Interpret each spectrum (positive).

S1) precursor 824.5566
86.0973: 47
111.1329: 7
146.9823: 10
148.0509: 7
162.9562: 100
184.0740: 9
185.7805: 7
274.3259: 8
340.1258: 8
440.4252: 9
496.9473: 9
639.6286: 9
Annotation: [M+K]+ of PC 36:2, C44H84NO8P. This ion alone may not settle the call. Estimated probability 0.90. Elutes at 2091 s. Energy setting: 30.
Fragment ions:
  86.0973: C5H12N+
  162.9562: C2H5KO4P+
  440.4252: C31H54N+
  639.6286: C41H83O4+

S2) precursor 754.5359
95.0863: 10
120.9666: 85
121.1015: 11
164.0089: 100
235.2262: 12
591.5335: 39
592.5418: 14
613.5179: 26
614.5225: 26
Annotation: C40H78NNaO8P+; most likely C40H78NO8P as [M+Na]+. No structure assigned. Class: Glycerophospholipids. Estimated probability 0.93. Elutes at 2151 s. Energy setting: 30.
Fragment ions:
  95.0863: C7H11+
  121.1015: C9H13+
  164.0089: C2H8NNaO4P+
  591.5335: C36H72NaO4+
  613.5179: C38H70NaO4+

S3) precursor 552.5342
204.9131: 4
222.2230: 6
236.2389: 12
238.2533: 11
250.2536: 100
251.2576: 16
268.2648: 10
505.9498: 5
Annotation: C35H70NO3+; most likely C35H69NO3 as [M+H]+. No structure assigned. Class: Sphingolipids. Estimated probability 0.95. Elutes at 2134 s. Energy setting: 30.
Fragment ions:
  222.2230: C15H28N+
  236.2389: C16H30N+
  238.2533: C16H32N+
  250.2536: C17H32N+
  268.2648: C17H34NO+

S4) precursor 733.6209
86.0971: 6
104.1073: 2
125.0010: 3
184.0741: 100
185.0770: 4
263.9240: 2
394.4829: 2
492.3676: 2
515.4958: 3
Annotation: sphingomyelin; SM 36:0;O2; C41H85N2O6P; [M+H]+. Elutes at 2131 s. Energy setting: 30.
Fragment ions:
  86.0971: C5H12N+
  184.0741: C5H15NO4P+

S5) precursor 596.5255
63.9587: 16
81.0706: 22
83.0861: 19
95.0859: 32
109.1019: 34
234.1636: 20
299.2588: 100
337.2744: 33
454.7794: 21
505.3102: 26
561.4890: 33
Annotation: Level 3: DG 15:0_18:2 | C36H66O5 | [M+NH4]+. Elutes at 2153 s. Energy setting: 30.
Fragment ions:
  81.0706: C6H9+
  83.0861: C6H11+
  95.0859: C7H11+
  109.1019: C8H13+
  299.2588: C18H35O3+
  337.2744: C21H37O3+
  561.4890: C36H65O4+ loss of H2O + NH3

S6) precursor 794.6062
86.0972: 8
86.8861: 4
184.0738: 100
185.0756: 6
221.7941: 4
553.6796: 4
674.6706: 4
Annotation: Level 3: PC O-38:5 | C46H84NO7P | [M+H]+. Elutes at 2073 s. Energy setting: 30.
Fragment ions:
  86.0972: C5H12N+
  184.0738: C5H15NO4P+

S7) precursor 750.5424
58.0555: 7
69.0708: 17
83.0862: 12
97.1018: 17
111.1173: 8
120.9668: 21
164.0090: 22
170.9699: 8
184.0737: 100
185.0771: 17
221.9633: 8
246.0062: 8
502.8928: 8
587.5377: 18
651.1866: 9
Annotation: C43H77NO7P+; most likely C43H76NO7P as [M+H]+. No structure assigned. Estimated probability 0.90. Elutes at 2120 s. Energy setting: 30.
Fragment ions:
  69.0708: C5H9+
  83.0862: C6H11+
  97.1018: C7H13+
  111.1173: C8H15+
  170.9699: C2H4O7P+
  184.0737: C5H15NO4P+

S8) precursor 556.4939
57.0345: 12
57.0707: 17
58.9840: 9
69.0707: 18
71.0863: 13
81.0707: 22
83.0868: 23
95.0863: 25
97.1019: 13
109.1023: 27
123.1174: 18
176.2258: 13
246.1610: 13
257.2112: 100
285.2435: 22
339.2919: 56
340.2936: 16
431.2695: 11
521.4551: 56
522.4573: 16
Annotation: [M+NH4]+ of DG 12:0_18:1, C33H62O5 (rule-based lipid annotation). Elutes at 2077 s. Energy setting: 30.
Fragment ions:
  57.0345: C3H5O+
  57.0707: C4H9+
  69.0707: C5H9+
  71.0863: C5H11+
  81.0707: C6H9+
  95.0863: C7H11+
  97.1019: C7H13+
  109.1023: C8H13+
  123.1174: C9H15+
  257.2112: C15H29O3+
  285.2435: C17H33O3+

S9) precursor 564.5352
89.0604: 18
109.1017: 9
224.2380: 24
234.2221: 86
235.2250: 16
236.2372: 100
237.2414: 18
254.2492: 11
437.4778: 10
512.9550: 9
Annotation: Ion formula probably C36H70NO3+. This ion alone may not settle the call. Estimated probability 0.64. Elutes at 2166 s. Energy setting: 30.
Fragment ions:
  109.1017: C8H13+
  224.2380: C15H30N+
  234.2221: C16H28N+
  236.2372: C16H30N+
  254.2492: C16H32NO+

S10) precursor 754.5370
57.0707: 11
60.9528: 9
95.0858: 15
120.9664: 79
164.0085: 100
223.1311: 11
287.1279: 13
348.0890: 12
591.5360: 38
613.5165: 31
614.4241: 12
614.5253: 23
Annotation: C40H78NNaO8P+; most likely C40H78NO8P as [M+Na]+. No structure assigned. Class: Glycerophospholipids. Estimated probability 0.92. Elutes at 2174 s. Energy setting: 30.
Fragment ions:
  57.0707: C4H9+
  95.0858: C7H11+
  164.0085: C2H8NNaO4P+
  223.1311: C11H20NaO3+
  287.1279: C17H19O4+
  591.5360: C38H71O4+
  613.5165: C38H70NaO4+
  614.5253: C34H74NNaO4P+

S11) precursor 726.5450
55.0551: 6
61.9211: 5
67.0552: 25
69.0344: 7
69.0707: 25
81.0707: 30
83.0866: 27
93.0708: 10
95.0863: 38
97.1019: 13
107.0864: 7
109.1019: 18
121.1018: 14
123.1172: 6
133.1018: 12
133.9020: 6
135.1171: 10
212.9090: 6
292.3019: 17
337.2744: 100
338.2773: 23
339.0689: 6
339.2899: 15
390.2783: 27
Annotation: Composition C41H77NO7P+; not identified further. Class: Glycerophospholipids. Estimated probability 1.00. Elutes at 2106 s. Energy setting: 30.
Fragment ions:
  55.0551: C4H7+
  67.0552: C5H7+
  69.0344: C4H5O+
  69.0707: C5H9+
  81.0707: C6H9+
  83.0866: C6H11+
  93.0708: C7H9+
  95.0863: C7H11+
  97.1019: C7H13+
  107.0864: C8H11+
  109.1019: C8H13+
  121.1018: C9H13+
  123.1172: C9H15+
  133.1018: C10H13+
  135.1171: C10H15+
  337.2744: C21H37O3+
  339.2899: C21H39O3+
  390.2783: C20H41NO4P+

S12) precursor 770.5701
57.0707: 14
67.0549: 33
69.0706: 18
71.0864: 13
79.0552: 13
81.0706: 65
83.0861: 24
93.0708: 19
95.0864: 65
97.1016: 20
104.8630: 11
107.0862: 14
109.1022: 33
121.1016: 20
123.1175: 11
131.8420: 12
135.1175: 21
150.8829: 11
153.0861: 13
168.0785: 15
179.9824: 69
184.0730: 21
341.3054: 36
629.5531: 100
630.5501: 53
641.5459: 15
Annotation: Composition C43H81NO8P+; not identified further. Class: Glycerophospholipids. Estimated probability 1.00. Elutes at 2155 s. Energy setting: 30.
Fragment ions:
  57.0707: C4H9+
  67.0549: C5H7+
  69.0706: C5H9+
  71.0864: C5H11+
  79.0552: C6H7+
  81.0706: C6H9+
  83.0861: C6H11+
  93.0708: C7H9+
  95.0864: C7H11+
  97.1016: C7H13+
  107.0862: C8H11+
  109.1022: C8H13+
  121.1016: C9H13+
  123.1175: C9H15+
  135.1175: C10H15+
  168.0785: C5H15NO3P+
  184.0730: C5H15NO4P+
  341.3054: C21H41O3+
  629.5531: C41H73O4+

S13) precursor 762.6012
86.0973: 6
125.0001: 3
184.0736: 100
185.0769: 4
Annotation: C42H85NO8P+; most likely C42H84NO8P as [M+H]+. No structure assigned. Class: Glycerophospholipids. Estimated probability 1.00. Elutes at 2168 s. Energy setting: 30.
Fragment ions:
  86.0973: C5H12N+
  184.0736: C5H15NO4P+

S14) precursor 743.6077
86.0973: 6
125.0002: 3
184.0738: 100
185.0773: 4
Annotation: sphingomyelin; SM 37:2;O2; C42H83N2O6P; [M+H]+. Elutes at 2088 s. Energy setting: 30.
Fragment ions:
  86.0973: C5H12N+
  184.0738: C5H15NO4P+

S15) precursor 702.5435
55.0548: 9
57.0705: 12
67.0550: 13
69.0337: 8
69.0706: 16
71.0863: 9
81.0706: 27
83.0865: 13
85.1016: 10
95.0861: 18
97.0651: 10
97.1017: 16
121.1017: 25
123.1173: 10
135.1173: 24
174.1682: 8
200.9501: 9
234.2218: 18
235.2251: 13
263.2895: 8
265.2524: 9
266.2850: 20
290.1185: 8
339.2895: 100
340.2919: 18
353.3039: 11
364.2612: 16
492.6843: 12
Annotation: Composition C39H77NO7P+; not identified further. Class: Glycerophospholipids. Estimated probability 0.99. Elutes at 2176 s. Energy setting: 30.
Fragment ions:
  55.0548: C4H7+
  57.0705: C4H9+
  67.0550: C5H7+
  69.0337: C4H5O+
  69.0706: C5H9+
  71.0863: C5H11+
  81.0706: C6H9+
  83.0865: C6H11+
  85.1016: C6H13+
  95.0861: C7H11+
  97.0651: C6H9O+
  97.1017: C7H13+
  121.1017: C9H13+
  123.1173: C9H15+
  135.1173: C10H15+
  234.2218: C16H28N+
  265.2524: C18H33O+
  266.2850: C18H36N+
  339.2895: C21H39O3+
  364.2612: C18H39NO4P+

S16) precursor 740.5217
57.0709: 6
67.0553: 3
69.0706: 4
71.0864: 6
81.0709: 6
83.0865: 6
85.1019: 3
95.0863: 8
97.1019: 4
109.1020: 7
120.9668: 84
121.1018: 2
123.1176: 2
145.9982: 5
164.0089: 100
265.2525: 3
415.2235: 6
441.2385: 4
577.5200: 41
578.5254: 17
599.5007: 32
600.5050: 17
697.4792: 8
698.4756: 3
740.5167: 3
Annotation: C39H76NNaO8P+; most likely C39H76NO8P as [M+Na]+. No structure assigned. Estimated probability 0.90. Elutes at 2111 s. Energy setting: 30.
Fragment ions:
  57.0709: C4H9+
  69.0706: C5H9+
  71.0864: C5H11+
  81.0709: C6H9+
  83.0865: C6H11+
  95.0863: C7H11+
  97.1019: C7H13+
  109.1020: C8H13+
  145.9982: C2H6NNaO3P+
  164.0089: C2H8NNaO4P+
  415.2235: C19H37NaO6P+
  577.5200: C37H69O4+
  697.4792: C37H71NaO8P+ loss of C2H5N
  740.5167: C39H76NNaO8P+ (precursor)

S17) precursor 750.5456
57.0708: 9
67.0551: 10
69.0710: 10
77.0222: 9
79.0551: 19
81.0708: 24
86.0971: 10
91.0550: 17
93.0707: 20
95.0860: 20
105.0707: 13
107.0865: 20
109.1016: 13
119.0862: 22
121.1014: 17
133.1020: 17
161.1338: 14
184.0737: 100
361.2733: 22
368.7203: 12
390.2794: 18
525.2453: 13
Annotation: Composition C43H77NO7P+; not identified further. Class: Glycerophospholipids. Estimated probability 1.00. Elutes at 2094 s. Energy setting: 30.
Fragment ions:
  57.0708: C4H9+
  67.0551: C5H7+
  69.0710: C5H9+
  79.0551: C6H7+
  81.0708: C6H9+
  86.0971: C5H12N+
  91.0550: C7H7+
  93.0707: C7H9+
  95.0860: C7H11+
  105.0707: C8H9+
  107.0865: C8H11+
  109.1016: C8H13+
  119.0862: C9H11+
  121.1014: C9H13+
  133.1020: C10H13+
  161.1338: C12H17+
  184.0737: C5H15NO4P+
  390.2794: C27H36NO+

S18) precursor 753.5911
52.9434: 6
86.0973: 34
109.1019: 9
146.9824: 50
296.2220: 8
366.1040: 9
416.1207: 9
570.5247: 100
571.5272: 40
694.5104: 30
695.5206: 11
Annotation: [M+Na]+ of SM 36:1;O2, C41H83N2O6P. Estimated probability 0.94. Elutes at 2080 s. Energy setting: 30.
Fragment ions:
  86.0973: C5H12N+
  109.1019: C8H13+
  146.9824: C2H5NaO4P+
  296.2220: C17H30NO3+

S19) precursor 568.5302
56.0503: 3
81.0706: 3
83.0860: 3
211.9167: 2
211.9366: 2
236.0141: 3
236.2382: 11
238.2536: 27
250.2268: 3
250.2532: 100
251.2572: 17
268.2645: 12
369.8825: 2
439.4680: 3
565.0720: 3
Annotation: C35H70NO4+; most likely C35H69NO4 as [M+H]+. No structure assigned. Class: Sphingolipids. Estimated probability 0.96. Elutes at 2070 s. Energy setting: 30.
Fragment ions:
  236.2382: C16H30N+
  238.2536: C16H32N+
  250.2532: C17H32N+
  268.2645: C17H34NO+

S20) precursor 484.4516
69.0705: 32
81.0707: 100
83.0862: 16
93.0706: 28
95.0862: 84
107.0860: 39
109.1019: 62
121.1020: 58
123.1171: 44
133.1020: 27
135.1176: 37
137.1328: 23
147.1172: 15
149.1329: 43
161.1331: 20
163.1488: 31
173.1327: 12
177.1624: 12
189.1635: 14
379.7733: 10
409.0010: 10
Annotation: Composition C33H58NO+; not identified further. Class: Prenol lipids. Estimated probability 0.92. Elutes at 2071 s. Energy setting: 30.
Fragment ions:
  69.0705: C5H9+
  81.0707: C6H9+
  83.0862: C6H11+
  93.0706: C7H9+
  95.0862: C7H11+
  107.0860: C8H11+
  109.1019: C8H13+
  121.1020: C9H13+
  123.1171: C9H15+
  133.1020: C10H13+
  135.1176: C10H15+
  137.1328: C10H17+
  147.1172: C11H15+
  149.1329: C11H17+
  161.1331: C12H17+
  163.1488: C12H19+
  173.1327: C13H17+
  189.1635: C14H21+

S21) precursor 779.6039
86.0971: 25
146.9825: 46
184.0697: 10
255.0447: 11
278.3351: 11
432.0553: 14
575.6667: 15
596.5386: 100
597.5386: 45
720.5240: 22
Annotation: C43H85N2NaO6P+; most likely C43H85N2O6P as [M+Na]+. No structure assigned. Class: Sphingolipids. Estimated probability 0.94. Elutes at 2161 s. Energy setting: 30.
Fragment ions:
  86.0971: C5H12N+
  146.9825: C2H5NaO4P+
  596.5386: C38H71NNaO2+

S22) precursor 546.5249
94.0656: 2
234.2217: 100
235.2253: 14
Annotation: Composition C36H68NO2+; not identified further. Estimated probability 0.99. Elutes at 2170 s. Energy setting: 30.
Fragment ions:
  234.2217: C16H28N+

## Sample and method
Species named by the depositors: Reticulitermes speratus
Instrument: Q Exactive
Run details: organism: Reticulitermes speratus; isolate: WMC_MT548; tissue: Worker midgut content
